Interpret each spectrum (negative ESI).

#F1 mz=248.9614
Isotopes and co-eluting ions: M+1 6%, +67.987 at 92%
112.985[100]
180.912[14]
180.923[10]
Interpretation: Unknown. Retention time: 3.1 min. Energy setting: 25.

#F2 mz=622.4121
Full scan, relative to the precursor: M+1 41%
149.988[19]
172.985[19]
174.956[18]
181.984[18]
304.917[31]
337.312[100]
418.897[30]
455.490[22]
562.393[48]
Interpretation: lysophosphatidylcholine; LPC 22:1; C30H60NO7P; [M+HCOO]-. Double-bond position and branching are not determined. Retention time: 4.2 min. Energy setting: 25.

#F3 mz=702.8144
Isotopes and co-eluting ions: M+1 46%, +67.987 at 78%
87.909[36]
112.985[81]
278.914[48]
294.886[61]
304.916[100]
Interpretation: Not annotated. Retention time: 3.2 min. Energy setting: 25.

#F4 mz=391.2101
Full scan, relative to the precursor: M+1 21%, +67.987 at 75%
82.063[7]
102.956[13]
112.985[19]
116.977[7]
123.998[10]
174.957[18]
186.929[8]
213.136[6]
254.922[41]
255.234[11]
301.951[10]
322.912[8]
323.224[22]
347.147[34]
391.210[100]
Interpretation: No confident match or formula. Retention time: 4.3 min. Energy setting: 25.

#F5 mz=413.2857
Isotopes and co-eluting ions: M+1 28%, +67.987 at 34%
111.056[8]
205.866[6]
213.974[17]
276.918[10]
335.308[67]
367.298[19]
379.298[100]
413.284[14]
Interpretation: Likely formula C22H42N2O3S ([M-H]-, ion C22H41N2O3S-). Likely class: Carboxylic acids and derivatives. Retention time: 3.8 min. Energy setting: 25.

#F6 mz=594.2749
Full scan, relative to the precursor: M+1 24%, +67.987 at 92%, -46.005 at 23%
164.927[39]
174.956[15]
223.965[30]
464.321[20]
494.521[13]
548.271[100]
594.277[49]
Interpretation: Unassigned. Retention time: 3.3 min. Energy setting: 25.

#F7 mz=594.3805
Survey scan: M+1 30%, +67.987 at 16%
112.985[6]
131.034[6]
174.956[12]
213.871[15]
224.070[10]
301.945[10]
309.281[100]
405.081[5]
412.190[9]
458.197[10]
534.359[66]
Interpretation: Fragments are those of a lysophosphatidylcholine. Mass fits LPC 20:1, C28H56NO7P, as [M+HCOO]-. Retention time: 2.7 min. Energy setting: 25.

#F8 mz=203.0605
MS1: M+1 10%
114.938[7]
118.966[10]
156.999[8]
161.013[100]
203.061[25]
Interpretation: Unknown. Retention time: 4.1 min. Energy setting: 25.

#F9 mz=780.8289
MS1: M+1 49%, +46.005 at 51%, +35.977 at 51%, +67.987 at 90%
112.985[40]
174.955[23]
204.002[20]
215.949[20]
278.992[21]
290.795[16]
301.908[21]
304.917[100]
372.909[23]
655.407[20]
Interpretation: No annotation. Retention time: 4.2 min. Energy setting: 25.

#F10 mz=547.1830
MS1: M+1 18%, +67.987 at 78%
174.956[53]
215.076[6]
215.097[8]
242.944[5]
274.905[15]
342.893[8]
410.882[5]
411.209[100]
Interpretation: Unassigned. Retention time: 4.5 min. Energy setting: 25.

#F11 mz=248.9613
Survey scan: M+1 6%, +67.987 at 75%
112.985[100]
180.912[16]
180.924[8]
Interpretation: Not annotated. Retention time: 3.0 min. Energy setting: 25.

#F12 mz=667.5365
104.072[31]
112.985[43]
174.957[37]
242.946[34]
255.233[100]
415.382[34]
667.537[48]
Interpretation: No confident match or formula. Retention time: 3.1 min. Energy setting: 25.

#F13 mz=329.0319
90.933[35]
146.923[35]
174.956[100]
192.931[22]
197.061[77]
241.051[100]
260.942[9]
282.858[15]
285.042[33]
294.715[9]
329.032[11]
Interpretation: Likely formula C16H10O8 ([M-H]-, ion C16H9O8-). Likely class: Carboxylic acids and derivatives. Retention time: 2.7 min. Energy setting: 25.
Ranked candidates for C16H10O8 [M-H]-: 4-(3,4-dicarboxyphenyl)phthalic acid, O=C(O)c1ccc(-c2ccc(C(=O)O)c(C(=O)O)c2)cc1C(=O)O, p=0.35; 5-(3,5-dicarboxyphenyl)benzene-1,3-dicarboxylic acid, O=C(O)c1cc(C(=O)O)cc(-c2cc(C(=O)O)cc(C(=O)O)c2)c1, p=0.17; 4-(2,4-dicarboxyphenyl)benzene-1,3-dicarboxylic acid, O=C(O)c1ccc(-c2ccc(C(=O)O)cc2C(=O)O)c(C(=O)O)c1, p=0.04; 3-(3,4-dicarboxyphenyl)phthalic acid, O=C(O)c1ccc(-c2cccc(C(=O)O)c2C(=O)O)cc1C(=O)O, p=0.03; 2-(2,5-dicarboxyphenyl)terephthalic acid, O=C(O)c1ccc(C(=O)O)c(-c2cc(C(=O)O)ccc2C(=O)O)c1, p=0.03; other, p=0.38

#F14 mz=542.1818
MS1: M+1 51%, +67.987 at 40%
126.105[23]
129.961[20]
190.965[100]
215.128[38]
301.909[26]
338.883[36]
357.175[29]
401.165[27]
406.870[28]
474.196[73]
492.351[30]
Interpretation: No confident match or formula. Retention time: 3.0 min. Energy setting: 25.

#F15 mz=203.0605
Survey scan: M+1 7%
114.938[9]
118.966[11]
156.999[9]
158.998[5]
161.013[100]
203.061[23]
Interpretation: Unknown. Retention time: 2.9 min. Energy setting: 25.

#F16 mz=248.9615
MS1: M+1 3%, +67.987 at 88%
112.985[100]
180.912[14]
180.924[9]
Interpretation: No confident match or formula. Retention time: 3.4 min. Energy setting: 25.

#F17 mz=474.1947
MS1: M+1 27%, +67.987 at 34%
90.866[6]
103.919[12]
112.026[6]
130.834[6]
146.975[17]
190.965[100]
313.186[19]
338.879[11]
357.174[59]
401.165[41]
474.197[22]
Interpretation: Not annotated. Retention time: 3.1 min. Energy setting: 25.

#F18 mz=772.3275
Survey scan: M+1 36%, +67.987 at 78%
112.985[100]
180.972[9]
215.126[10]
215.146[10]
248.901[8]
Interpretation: Unknown. Retention time: 2.7 min. Energy setting: 25.

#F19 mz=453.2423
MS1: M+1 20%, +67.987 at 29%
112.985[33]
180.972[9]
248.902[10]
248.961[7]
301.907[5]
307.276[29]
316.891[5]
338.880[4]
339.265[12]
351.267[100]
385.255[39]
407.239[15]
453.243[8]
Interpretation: The ion is C21H38N2NaO5S-. Likely class: Carboxylic acids and derivatives. This ion alone may not settle the call. Retention time: 2.6 min. Energy setting: 25.

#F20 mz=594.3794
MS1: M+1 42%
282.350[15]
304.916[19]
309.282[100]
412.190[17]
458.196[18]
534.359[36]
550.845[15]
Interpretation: [M+HCOO]- of LPC 20:1, C28H56NO7P (rule-based lipid annotation). Double-bond position and branching are not determined. Retention time: 2.6 min. Energy setting: 25.

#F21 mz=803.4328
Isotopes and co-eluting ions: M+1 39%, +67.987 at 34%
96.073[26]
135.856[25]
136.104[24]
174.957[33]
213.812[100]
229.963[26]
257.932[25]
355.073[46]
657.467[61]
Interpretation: Unassigned. Retention time: 2.6 min. Energy setting: 25.

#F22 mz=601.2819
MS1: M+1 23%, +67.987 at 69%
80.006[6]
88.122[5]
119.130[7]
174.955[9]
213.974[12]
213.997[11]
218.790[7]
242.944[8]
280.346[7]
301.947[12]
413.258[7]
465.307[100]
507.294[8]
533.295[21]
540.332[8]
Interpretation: No confident match or formula. Retention time: 3.9 min. Energy setting: 25.

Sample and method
Source: Homo sapiens
MS platform: ABI Sciex 6600 TripleTOF
Study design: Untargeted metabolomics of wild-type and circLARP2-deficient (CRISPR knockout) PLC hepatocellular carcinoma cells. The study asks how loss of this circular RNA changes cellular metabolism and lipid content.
Preparation in this study: Cells washed with PBS, extracted with cold methanol/acetonitrile (1:1), dried, redissolved in acetonitrile/water; HILIC (BEH Amide) with ammonium acetate/hydroxide and acetonitrile gradient; AB Sciex 6600 TripleTOF, positive and negative modes.
Strain: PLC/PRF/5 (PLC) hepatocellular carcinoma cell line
Genotype: wild type
Material: Cultured cells
Sample: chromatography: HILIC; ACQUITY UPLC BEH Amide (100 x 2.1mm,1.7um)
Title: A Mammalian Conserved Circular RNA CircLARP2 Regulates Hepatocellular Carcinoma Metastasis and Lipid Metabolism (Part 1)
